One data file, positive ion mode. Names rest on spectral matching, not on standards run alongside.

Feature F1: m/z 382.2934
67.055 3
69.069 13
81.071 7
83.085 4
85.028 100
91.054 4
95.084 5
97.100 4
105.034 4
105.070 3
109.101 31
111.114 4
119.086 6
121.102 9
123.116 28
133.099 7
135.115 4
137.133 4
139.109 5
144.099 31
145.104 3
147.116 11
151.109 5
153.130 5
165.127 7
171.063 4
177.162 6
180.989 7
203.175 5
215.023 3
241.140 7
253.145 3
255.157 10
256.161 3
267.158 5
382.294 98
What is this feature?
Main product ions: 109.101 C8H13+, 85.028 C4H5O2+. Composition C22H40NO4+; not identified further. (p = 1.00). RT = 345 s

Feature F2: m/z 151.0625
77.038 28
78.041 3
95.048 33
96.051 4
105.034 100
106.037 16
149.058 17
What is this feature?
Likely formula C6H6N4O ([M+H]+, ion C6H7N4O+). (p = 0.91). RT = 362 s

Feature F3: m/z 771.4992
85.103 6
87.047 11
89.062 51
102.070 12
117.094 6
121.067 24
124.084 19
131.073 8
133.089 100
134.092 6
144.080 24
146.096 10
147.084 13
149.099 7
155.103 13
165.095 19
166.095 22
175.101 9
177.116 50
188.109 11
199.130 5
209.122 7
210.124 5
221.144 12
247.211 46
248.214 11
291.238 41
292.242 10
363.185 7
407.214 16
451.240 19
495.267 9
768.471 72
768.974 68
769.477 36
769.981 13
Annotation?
Unassigned. RT = 418 s

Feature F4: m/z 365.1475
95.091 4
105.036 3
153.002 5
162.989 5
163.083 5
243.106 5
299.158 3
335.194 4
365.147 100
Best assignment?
No confident match or formula. RT = 465 s

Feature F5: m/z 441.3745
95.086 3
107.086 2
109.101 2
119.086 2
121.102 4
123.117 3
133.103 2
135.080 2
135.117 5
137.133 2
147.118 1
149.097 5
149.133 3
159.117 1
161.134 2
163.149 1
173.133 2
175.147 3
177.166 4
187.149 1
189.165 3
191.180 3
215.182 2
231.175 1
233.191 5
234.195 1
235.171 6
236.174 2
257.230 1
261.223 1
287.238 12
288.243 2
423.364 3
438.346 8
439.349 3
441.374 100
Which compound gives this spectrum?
Main product ions: 287.238 C20H31O+, 235.171 C15H23O2+, 135.117 C10H15+. C30H48O2, [M+H]+: 11-oxo-alpha-amyrin or an isomer (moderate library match). CC1CCC2(C)CCC3(C)C(=CC(=O)C4C5(C)CCC(O)C(C)(C)C5CCC43C)C2C1C. RT = 537 s

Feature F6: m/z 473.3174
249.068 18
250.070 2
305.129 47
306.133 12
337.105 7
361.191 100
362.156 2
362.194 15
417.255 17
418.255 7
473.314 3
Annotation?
Fragments: 417.255 C25H38O3P+, 361.191 C21H30O3P+, 305.129 C17H22O3P+. Likely formula C29H45O3P ([M+H]+, ion C29H46O3P+). (p = 0.94). RT = 560 s.
Ranked candidates for C29H45O3P [M+H]+: CC(C)(C)c1ccc(OP(C)(=O)Oc2ccc(C(C)(C)C)cc2C(C)(C)C)c(C(C)(C)C)c1 25%; bis(2,4-ditert-butylphenyl) methyl phosphite, COP(Oc1ccc(C(C)(C)C)cc1C(C)(C)C)Oc1ccc(C(C)(C)C)cc1C(C)(C)C 14%; Cc1cc(C(C)(C)C)c(OP(O)Oc2ccc(C(C)(C)C)cc2C(C)(C)C)c(C(C)(C)C)c1 11%; something else 50%

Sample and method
Organism or sample type: Homo sapiens
Acquired on: maXis
Preparation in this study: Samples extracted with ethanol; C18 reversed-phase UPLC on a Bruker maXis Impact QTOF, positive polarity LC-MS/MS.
Clinical group: healthy late preterm infant
Method: C18 RP-UPLC maXis Impact positive mode
Material: feces
Keywords: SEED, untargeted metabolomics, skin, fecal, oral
